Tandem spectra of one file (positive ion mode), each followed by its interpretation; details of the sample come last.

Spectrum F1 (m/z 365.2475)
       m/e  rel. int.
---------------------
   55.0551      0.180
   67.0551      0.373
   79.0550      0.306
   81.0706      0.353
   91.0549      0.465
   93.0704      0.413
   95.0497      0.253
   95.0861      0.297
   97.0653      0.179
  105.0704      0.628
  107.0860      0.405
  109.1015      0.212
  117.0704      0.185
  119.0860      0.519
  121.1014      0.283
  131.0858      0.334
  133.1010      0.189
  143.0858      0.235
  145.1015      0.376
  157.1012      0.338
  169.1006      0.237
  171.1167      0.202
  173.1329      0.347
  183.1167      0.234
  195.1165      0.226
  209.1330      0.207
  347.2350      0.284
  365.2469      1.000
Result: The ion is C25H33O2+. Estimated probability 1.00. Energy setting: 27.5.
Peaks:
  55.0551: C4H7+
  67.0551: C5H7+
  79.0550: C6H7+
  81.0706: C6H9+
  91.0549: C7H7+
  93.0704: C7H9+
  95.0497: C6H7O+
  95.0861: C7H11+
  97.0653: C6H9O+
  105.0704: C8H9+
  107.0860: C8H11+
  109.1015: C8H13+
  117.0704: C9H9+
  119.0860: C9H11+
  121.1014: C9H13+
  131.0858: C10H11+
  133.1010: C10H13+
  143.0858: C11H11+
  145.1015: C11H13+
  157.1012: C12H13+
  171.1167: C13H15+
  173.1329: C13H17+
  183.1167: C14H15+
  195.1165: C15H15+
  209.1330: C16H17+
  365.2469: C25H33O2+ precursor

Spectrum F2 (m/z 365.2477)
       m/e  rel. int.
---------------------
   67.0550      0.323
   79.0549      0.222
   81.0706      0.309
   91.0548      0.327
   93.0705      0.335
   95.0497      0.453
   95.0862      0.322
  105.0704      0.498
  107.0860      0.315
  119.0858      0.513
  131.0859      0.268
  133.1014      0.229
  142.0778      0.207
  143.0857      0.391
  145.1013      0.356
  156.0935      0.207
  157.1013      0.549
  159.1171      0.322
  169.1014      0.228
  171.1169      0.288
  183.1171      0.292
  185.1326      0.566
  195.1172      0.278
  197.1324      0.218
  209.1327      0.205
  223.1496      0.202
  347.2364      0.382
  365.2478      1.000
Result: The ion is C25H33O2+. Estimated probability 1.00. Energy setting: 27.5.
Peaks:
  67.0550: C5H7+
  79.0549: C6H7+
  81.0706: C6H9+
  91.0548: C7H7+
  93.0705: C7H9+
  95.0497: C6H7O+
  95.0862: C7H11+
  105.0704: C8H9+
  107.0860: C8H11+
  119.0858: C9H11+
  131.0859: C10H11+
  133.1014: C10H13+
  142.0778: C11H10+•
  143.0857: C11H11+
  145.1013: C11H13+
  156.0935: C12H12+•
  157.1013: C12H13+
  159.1171: C12H15+
  169.1014: C13H13+
  171.1169: C13H15+
  183.1171: C14H15+
  185.1326: C14H17+
  195.1172: C15H15+
  197.1324: C15H17+
  209.1327: C16H17+
  223.1496: C17H19+
  365.2478: C25H33O2+ precursor

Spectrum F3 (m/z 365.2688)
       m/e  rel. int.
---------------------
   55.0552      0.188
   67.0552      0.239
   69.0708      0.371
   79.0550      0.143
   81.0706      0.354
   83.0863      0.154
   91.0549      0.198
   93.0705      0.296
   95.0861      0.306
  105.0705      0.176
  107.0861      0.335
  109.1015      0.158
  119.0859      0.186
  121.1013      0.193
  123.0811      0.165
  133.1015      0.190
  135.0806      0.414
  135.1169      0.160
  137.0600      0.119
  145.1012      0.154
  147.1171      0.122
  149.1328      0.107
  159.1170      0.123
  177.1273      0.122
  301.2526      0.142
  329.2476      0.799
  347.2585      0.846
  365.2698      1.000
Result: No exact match. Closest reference: FA 18:2;O3 ([M+H-H2O]+ 311.2217), shifted by +54.0470 (+C4H6). 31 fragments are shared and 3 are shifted. That gives C22H37O4+. The scaffold is a hypothesis. Energy setting: 27.5.
Peaks:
  55.0552: C4H7+
  67.0552: C5H7+
  69.0708: C5H9+
  79.0550: C6H7+
  81.0706: C6H9+
  83.0863: C6H11+
  91.0549: C7H7+
  93.0705: C7H9+
  95.0861: C7H11+
  105.0705: C8H9+
  107.0861: C8H11+
  109.1015: C8H13+
  119.0859: C9H11+
  121.1013: C9H13+
  123.0811: C8H11O+
  133.1015: C10H13+
  135.0806: C9H11O+
  135.1169: C10H15+
  145.1012: C11H13+
  147.1171: C11H15+
  149.1328: C11H17+
  159.1170: C12H15+
  177.1273: C12H17O+
  329.2476: C22H33O2+
  347.2585: C22H35O3+
  365.2698: C22H37O4+ precursor

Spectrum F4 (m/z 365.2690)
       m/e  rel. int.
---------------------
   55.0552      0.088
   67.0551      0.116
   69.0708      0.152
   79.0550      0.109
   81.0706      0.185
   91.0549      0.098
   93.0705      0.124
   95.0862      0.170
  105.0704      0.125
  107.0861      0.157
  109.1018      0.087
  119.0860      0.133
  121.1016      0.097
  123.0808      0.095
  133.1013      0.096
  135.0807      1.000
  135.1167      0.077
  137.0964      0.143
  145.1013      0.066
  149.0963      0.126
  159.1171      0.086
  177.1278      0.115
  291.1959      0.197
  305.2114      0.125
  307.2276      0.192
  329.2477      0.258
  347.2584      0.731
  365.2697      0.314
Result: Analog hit: FA 18:2;O3 | [M+H-H2O]+ | delta +54.0470 | +C4H6. (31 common, 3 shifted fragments) That gives C22H37O4+. Treat the relationship as a lead only. Energy setting: 27.5.
Peaks:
  55.0552: C4H7+
  67.0551: C5H7+
  69.0708: C5H9+
  79.0550: C6H7+
  81.0706: C6H9+
  91.0549: C7H7+
  93.0705: C7H9+
  95.0862: C7H11+
  105.0704: C8H9+
  107.0861: C8H11+
  109.1018: C8H13+
  119.0860: C9H11+
  121.1016: C9H13+
  123.0808: C8H11O+
  133.1013: C10H13+
  135.0807: C9H11O+
  135.1167: C10H15+
  137.0964: C9H13O+
  145.1013: C11H13+
  149.0963: C10H13O+
  159.1171: C12H15+
  177.1278: C12H17O+
  329.2477: C22H33O2+
  347.2584: C22H35O3+
  365.2697: C22H37O4+ precursor

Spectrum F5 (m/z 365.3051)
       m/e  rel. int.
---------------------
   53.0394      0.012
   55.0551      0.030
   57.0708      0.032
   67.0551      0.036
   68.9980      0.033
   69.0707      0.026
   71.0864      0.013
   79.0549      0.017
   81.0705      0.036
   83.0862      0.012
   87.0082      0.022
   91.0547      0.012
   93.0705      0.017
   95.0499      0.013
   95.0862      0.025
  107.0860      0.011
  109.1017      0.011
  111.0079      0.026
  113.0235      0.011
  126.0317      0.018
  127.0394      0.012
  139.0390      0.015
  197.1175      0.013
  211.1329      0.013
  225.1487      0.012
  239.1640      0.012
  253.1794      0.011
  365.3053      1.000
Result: Likely formula C23H40O3 ([M+H]+, ion C23H41O3+). Estimated probability 0.99. Energy setting: 27.5.
Possible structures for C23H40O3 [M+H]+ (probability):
  4-hydroxy-6-(11-methylheptadecyl)-pyran-2-one, CCCCCCC(C)CCCCCCCCCCc1cc(O)cc(=O)o1 0.44
  4-hydroxy-6-octadecylpyran-2-one, CCCCCCCCCCCCCCCCCCc1cc(O)cc(=O)o1 (in silico) 0.05
  something else 0.51
Peaks:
  53.0394: C4H5+
  55.0551: C4H7+
  57.0708: C4H9+
  67.0551: C5H7+
  68.9980: C3HO2+
  69.0707: C5H9+
  71.0864: C5H11+
  79.0549: C6H7+
  81.0705: C6H9+
  83.0862: C6H11+
  87.0082: C3H3O3+
  91.0547: C7H7+
  93.0705: C7H9+
  95.0499: C6H7O+
  95.0862: C7H11+
  107.0860: C8H11+
  109.1017: C8H13+
  111.0079: C5H3O3+
  113.0235: C5H5O3+
  126.0317: C6H6O3+•
  127.0394: C6H7O3+
  139.0390: C7H7O3+
  197.1175: C11H17O3+
  211.1329: C12H19O3+
  225.1487: C13H21O3+
  239.1640: C14H23O3+
  365.3053: C23H41O3+ precursor

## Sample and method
Study organism: Helianthus annuus
Mass spectrometer: Q Exactive
Dataset: Reference metabolome of Helianthus annuus, several tissues, redundant spectra removed
